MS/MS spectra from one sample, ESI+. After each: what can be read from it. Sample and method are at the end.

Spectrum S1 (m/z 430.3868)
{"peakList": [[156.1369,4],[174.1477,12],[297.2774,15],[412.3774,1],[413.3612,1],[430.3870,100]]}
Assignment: Composition C25H52NO4+; not identified further. Likely class: Fatty Acyls. RT 259 s.
Peaks:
m/z 430.3870 C25H52NO4+ precursor
m/z 412.3774 C25H50NO3+
m/z 297.2774 C19H37O2+
m/z 174.1477 C9H20NO2+
m/z 156.1369 C9H18NO+

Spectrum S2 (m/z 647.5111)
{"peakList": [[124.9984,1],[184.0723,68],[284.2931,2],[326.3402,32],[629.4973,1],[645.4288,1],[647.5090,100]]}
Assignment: sphingomyelin; SM 30:1;O2; C35H71N2O6P; [M+H]+. Only the total of carbons and double bonds is known. RT 263 s.
Peaks:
m/z 647.5090 C35H72N2O6P+ precursor
m/z 326.3402 C21H44NO+
m/z 184.0723 C5H15NO4P+

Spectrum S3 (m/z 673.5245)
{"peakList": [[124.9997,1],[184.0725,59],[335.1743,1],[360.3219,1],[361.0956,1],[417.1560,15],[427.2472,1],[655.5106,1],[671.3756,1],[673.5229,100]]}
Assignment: Level 3: SM 32:2;O2 | C37H73N2O6P | [M+H]+. RT 281 s.
Peaks:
m/z 673.5229 C37H74N2O6P+ precursor
m/z 184.0725 C5H15NO4P+

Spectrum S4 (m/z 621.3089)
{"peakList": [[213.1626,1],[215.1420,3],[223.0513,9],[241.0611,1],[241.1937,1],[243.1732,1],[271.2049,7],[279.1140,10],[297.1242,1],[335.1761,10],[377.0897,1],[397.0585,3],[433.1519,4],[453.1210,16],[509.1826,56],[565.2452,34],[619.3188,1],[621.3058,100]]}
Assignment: C33H51O7P2+; most likely C33H50O7P2 as [M+H]+. No structure assigned. RT 283 s.
Peaks:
m/z 621.3058 C33H51O7P2+ precursor
m/z 565.2452 C29H43O7P2+
m/z 509.1826 C25H35O7P2+
m/z 453.1210 C21H27O7P2+
m/z 433.1519 C19H31O7P2+
m/z 397.0585 C17H19O7P2+
m/z 271.2049 C19H27O+
m/z 223.0513 C11H12O3P+
m/z 215.1420 C15H19O+
Chance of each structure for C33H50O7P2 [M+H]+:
CC(C)(C)c1ccc(OP2OCC3(CO2)COP(=O)(Oc2ccc(C(C)(C)C)cc2C(C)(C)C)OC3)c(C(C)(C)C)c1: 0.30
CC(C)(C)c1ccc(OP2(=O)OCC3(CO2)COP(=O)(c2ccc(C(C)(C)C)cc2C(C)(C)C)OC3)c(C(C)(C)C)c1 (in silico): 0.04
something else: 0.66

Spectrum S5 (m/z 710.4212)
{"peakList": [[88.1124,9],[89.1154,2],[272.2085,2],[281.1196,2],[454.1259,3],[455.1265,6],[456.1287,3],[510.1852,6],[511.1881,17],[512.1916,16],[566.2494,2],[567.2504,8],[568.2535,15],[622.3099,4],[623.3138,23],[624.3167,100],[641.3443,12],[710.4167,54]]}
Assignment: Unassigned. RT 286 s.

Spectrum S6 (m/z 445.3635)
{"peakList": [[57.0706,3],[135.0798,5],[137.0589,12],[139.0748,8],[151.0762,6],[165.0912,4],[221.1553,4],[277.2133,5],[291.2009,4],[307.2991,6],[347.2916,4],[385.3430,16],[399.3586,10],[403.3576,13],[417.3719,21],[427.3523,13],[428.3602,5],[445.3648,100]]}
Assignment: Composition C29H49O3+; not identified further. RT 299 s.
Peaks:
m/z 445.3648 C29H49O3+ precursor
m/z 428.3602 C29H48O2+•
m/z 427.3523 C29H47O2+
m/z 417.3719 C28H49O2+
m/z 403.3576 C27H47O2+
m/z 399.3586 C28H47O+
m/z 385.3430 C27H45O+
m/z 347.2916 C23H39O2+
m/z 307.2991 C21H39O+
m/z 277.2133 C18H29O2+
m/z 165.0912 C10H13O2+
m/z 139.0748 C8H11O2+
m/z 137.0589 C8H9O2+
m/z 135.0798 C9H11O+
m/z 57.0706 C4H9+
Chance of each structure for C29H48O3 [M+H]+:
CC(=O)Oc1cc(C)c2c(c1)CCC(C)(CCCC(C)CCCC(C)CCCC(C)C)O2: 0.10
CC(=CCC1=C(C)C(=O)C2(C)OC2(C)C1=O)CCCC(C)CCCC(C)CCCC(C)C: 0.04
something else: 0.86

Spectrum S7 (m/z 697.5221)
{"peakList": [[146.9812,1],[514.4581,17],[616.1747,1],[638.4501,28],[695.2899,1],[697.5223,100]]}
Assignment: [M+Na]+ of SM 32:1;O2, C37H75N2O6P. RT 312 s.
Peaks:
m/z 697.5223 C37H75N2NaO6P+ precursor
m/z 638.4501 C34H66NNaO6P+

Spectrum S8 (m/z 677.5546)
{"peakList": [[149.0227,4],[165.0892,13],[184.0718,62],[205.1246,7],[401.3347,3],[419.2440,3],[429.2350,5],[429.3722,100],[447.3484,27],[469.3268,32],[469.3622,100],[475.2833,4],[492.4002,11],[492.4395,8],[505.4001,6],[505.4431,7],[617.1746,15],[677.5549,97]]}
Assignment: Fragments are those of a sphingomyelin. Mass fits SM 32:0;O2, C37H77N2O6P, as [M+H]+. Sum composition; the individual chains are not resolved. RT 334 s.
Peaks:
m/z 677.5549 C37H78N2O6P+ precursor
m/z 505.4001 C28H58O5P+
m/z 469.3622 C24H54O6P+
m/z 184.0718 C5H15NO4P+
m/z 165.0892 C10H13O2+
m/z 149.0227 C8H5O3+

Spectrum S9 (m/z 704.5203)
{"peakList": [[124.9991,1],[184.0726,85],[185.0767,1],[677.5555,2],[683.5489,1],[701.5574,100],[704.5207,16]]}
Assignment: Lipid: PC 30:1 (C38H74NO8P, [M+H]+). RT 335 s.
Peaks:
m/z 704.5207 C38H75NO8P+ precursor
m/z 184.0726 C5H15NO4P+

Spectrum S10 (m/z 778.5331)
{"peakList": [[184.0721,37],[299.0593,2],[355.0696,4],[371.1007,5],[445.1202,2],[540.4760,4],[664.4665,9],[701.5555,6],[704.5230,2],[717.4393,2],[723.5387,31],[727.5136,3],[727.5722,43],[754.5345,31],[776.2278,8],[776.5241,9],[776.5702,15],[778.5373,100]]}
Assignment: Fragments are those of a phosphatidylcholine. Mass fits PC 36:6, C44H76NO8P, as [M+H]+. RT 336 s.
Peaks:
m/z 778.5373 C44H77NO8P+ precursor
m/z 664.4665 C38H67NO6P+
m/z 540.4760 C36H62NO2+
m/z 371.1007 C20H20O5P+
m/z 355.0696 C19H16O5P+
m/z 184.0721 C5H15NO4P+

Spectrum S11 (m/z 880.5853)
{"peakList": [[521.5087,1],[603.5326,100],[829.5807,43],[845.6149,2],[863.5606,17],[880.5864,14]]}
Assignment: phosphatidylinositol; PI 36:2; C45H83O13P; [M+NH4]+. RT 349 s.
Peaks:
m/z 880.5864 C45H87NO13P+ precursor
m/z 863.5606 C45H84O13P+
m/z 603.5326 C39H71O4+

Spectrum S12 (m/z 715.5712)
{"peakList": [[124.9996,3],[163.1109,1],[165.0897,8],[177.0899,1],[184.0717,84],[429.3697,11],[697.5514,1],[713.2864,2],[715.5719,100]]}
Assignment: sphingomyelin; SM 35:2;O2; C40H79N2O6P; [M+H]+. RT 349 s.
Peaks:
m/z 715.5719 C40H80N2O6P+ precursor
m/z 184.0717 C5H15NO4P+
m/z 165.0897 C10H13O2+

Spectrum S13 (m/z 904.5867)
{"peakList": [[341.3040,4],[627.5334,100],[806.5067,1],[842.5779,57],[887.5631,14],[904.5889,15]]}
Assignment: [M+NH4]+ of PI 38:4, C47H83O13P (rule-based lipid annotation). Sum composition; the individual chains are not resolved. RT 351 s.
Peaks:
m/z 904.5889 C47H87NO13P+ precursor
m/z 887.5631 C47H84O13P+
m/z 627.5334 C41H71O4+
m/z 341.3040 C21H41O3+

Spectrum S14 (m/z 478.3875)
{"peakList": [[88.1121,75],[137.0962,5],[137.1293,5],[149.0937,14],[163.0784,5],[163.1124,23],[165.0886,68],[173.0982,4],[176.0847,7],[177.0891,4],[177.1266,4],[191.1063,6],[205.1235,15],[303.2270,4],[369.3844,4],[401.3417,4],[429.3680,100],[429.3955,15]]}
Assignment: No annotation. RT 376 s.

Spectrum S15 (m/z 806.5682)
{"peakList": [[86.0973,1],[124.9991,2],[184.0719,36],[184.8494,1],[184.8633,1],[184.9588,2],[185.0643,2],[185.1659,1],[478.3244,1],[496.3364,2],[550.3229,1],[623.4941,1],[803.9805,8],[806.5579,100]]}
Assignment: PC 38:6, C46H80NO8P, [M+H]+; phosphatidylcholine by its class-specific fragments. Only the total of carbons and double bonds is known. RT 377 s.
Peaks:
m/z 806.5579 C46H81NO8P+ precursor
m/z 496.3364 C24H51NO7P+
m/z 184.0719 C5H15NO4P+
m/z 124.9991 C2H6O4P+

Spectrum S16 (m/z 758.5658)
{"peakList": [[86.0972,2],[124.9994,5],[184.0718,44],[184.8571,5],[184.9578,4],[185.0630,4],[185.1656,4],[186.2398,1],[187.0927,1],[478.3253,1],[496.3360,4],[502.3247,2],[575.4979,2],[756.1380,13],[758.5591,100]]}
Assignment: Level 3: PC 34:2 | C42H80NO8P | [M+H]+. RT 381 s.
Peaks:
m/z 758.5591 C42H81NO8P+ precursor
m/z 575.4979 C37H67O4+
m/z 502.3247 C26H49NO6P+
m/z 496.3360 C24H51NO7P+
m/z 184.0718 C5H15NO4P+
m/z 124.9994 C2H6O4P+
m/z 86.0972 C5H12N+

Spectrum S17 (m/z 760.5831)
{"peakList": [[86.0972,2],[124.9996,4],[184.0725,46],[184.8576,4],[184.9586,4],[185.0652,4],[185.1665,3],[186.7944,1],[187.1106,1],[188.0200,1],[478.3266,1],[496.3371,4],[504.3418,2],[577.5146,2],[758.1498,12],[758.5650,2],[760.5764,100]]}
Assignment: [M+H]+ of PC 34:1, C42H82NO8P (rule-based lipid annotation). RT 412 s.
Peaks:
m/z 760.5764 C42H83NO8P+ precursor
m/z 496.3371 C24H51NO7P+
m/z 184.0725 C5H15NO4P+
m/z 124.9996 C2H6O4P+

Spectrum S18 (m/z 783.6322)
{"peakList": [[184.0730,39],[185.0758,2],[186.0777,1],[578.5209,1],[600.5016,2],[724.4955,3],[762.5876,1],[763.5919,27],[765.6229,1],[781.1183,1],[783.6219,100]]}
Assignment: [M+H]+ of SM 40:3;O2, C45H87N2O6P (rule-based lipid annotation). RT 416 s.
Peaks:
m/z 184.0730 C5H15NO4P+

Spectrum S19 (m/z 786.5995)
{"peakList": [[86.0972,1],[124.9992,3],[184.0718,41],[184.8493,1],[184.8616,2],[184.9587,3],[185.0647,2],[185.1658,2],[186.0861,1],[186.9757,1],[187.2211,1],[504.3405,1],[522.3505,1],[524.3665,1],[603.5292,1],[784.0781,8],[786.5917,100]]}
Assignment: Lipid: PC 36:2 (C44H84NO8P, [M+H]+). RT 421 s.
Peaks:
m/z 786.5917 C44H85NO8P+ precursor
m/z 184.0718 C5H15NO4P+
m/z 124.9992 C2H6O4P+

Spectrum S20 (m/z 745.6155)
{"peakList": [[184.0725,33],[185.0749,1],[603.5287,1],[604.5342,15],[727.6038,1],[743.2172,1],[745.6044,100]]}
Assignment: [M+H]+ of SM 37:1;O2, C42H85N2O6P (rule-based lipid annotation). RT 421 s.
Peaks:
m/z 184.0725 C5H15NO4P+

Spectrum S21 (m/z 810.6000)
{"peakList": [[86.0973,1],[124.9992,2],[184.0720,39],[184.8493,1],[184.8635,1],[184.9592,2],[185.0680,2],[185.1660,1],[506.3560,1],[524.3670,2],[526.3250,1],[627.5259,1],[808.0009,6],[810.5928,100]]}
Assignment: PC 38:4, C46H84NO8P, [M+H]+; phosphatidylcholine by its class-specific fragments. RT 423 s.
Peaks:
m/z 810.5928 C46H85NO8P+ precursor
m/z 524.3670 C26H55NO7P+
m/z 184.0720 C5H15NO4P+
m/z 124.9992 C2H6O4P+

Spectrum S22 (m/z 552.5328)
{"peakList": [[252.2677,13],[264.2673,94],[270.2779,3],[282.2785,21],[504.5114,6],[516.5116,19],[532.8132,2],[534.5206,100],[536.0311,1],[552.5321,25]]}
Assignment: Lipid: Cer 18:1;O2/17:0 (C35H69NO3, [M+H]+). RT 430 s.
Peaks:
m/z 552.5321 C35H70NO3+ precursor
m/z 534.5206 C35H68NO2+
m/z 516.5116 C35H66NO+
m/z 504.5114 C34H66NO+
m/z 282.2785 C18H36NO+
m/z 264.2673 C18H34N+
m/z 252.2677 C17H34N+

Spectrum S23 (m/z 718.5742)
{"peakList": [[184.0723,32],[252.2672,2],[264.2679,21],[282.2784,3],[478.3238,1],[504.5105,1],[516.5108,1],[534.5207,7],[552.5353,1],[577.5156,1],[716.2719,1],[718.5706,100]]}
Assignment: ether phosphatidylcholine; PC O-32:1; C40H80NO7P; [M+H]+. RT 430 s.
Peaks:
m/z 718.5706 C40H81NO7P+ precursor
m/z 534.5207 C35H68NO2+
m/z 282.2784 C18H36NO+
m/z 264.2679 C18H34N+
m/z 252.2672 C17H34N+
m/z 184.0723 C5H15NO4P+

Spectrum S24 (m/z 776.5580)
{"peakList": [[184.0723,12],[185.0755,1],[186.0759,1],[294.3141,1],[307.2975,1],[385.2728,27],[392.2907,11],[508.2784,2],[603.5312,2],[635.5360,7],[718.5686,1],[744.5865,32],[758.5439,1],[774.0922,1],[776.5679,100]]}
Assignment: Not annotated. RT 439 s.

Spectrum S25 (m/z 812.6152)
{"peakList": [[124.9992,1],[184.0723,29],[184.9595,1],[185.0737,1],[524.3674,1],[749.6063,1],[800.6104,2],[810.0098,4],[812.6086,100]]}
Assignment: Level 3: PC 38:3 | C46H86NO8P | [M+H]+. RT 440 s.
Peaks:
m/z 812.6086 C46H87NO8P+ precursor
m/z 184.0723 C5H15NO4P+

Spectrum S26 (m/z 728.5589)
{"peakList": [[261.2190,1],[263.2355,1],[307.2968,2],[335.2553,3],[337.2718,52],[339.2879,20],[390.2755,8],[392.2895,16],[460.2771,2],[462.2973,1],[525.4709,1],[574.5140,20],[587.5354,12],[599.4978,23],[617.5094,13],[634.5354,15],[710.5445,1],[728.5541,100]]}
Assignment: C41H79NO7P+; most likely C41H78NO7P as [M+H]+. No structure assigned. RT 442 s.
Peaks:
m/z 728.5541 C41H79NO7P+ precursor
m/z 599.4978 C39H67O4+
m/z 587.5354 C39H71O3+
m/z 392.2895 C20H43NO4P+
m/z 339.2879 C21H39O3+
m/z 337.2718 C21H37O3+
m/z 335.2553 C21H35O3+

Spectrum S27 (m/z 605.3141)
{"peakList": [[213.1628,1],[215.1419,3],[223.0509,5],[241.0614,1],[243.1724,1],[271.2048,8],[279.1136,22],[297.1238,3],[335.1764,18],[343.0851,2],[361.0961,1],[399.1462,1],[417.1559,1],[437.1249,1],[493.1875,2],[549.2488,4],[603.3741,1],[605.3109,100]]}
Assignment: Bis (2,4-di-tert-butylphenyl) pentaerythritol diphosphite, C33H50O6P2, [M+H]+, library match (level 2). SMILES CC(C)(C)c1ccc(OP2OCC3(CO2)COP(Oc2ccc(C(C)(C)C)cc2C(C)(C)C)OC3)c(C(C)(C)C)c1. RT 447 s.
Peaks:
m/z 605.3109 C33H51O6P2+ precursor
m/z 335.1764 C19H28O3P+
m/z 279.1136 C15H20O3P+
m/z 271.2048 C19H27O+
m/z 243.1724 C17H23O+
m/z 223.0509 C11H12O3P+
m/z 215.1419 C15H19O+
m/z 213.1628 C16H21+

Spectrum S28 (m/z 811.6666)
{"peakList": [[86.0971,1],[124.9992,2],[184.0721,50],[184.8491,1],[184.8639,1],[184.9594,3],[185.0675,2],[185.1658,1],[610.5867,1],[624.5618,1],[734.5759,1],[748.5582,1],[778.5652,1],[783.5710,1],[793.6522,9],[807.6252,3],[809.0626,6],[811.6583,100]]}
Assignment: SM 42:3;O2, C47H91N2O6P, [M+H]+; sphingomyelin by its class-specific fragments. RT 449 s.
Peaks:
m/z 811.6583 C47H92N2O6P+ precursor
m/z 793.6522 C47H90N2O5P+
m/z 185.0675 C4H14N2O4P+
m/z 184.0721 C5H15NO4P+
m/z 124.9992 C2H6O4P+

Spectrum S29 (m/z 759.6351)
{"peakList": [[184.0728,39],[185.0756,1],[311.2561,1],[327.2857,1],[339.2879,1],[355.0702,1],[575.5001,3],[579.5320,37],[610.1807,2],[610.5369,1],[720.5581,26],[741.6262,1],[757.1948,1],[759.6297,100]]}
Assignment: [M+H]+ of SM 38:1;O2, C43H87N2O6P (rule-based lipid annotation). RT 455 s.
Peaks:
m/z 759.6297 C43H88N2O6P+ precursor
m/z 184.0728 C5H15NO4P+

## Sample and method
Species: Homo sapiens
Material: plasma
Project: Metabolomics Workbench ST000668 - GNPS - Diet manipulation on the lipidome
Tags: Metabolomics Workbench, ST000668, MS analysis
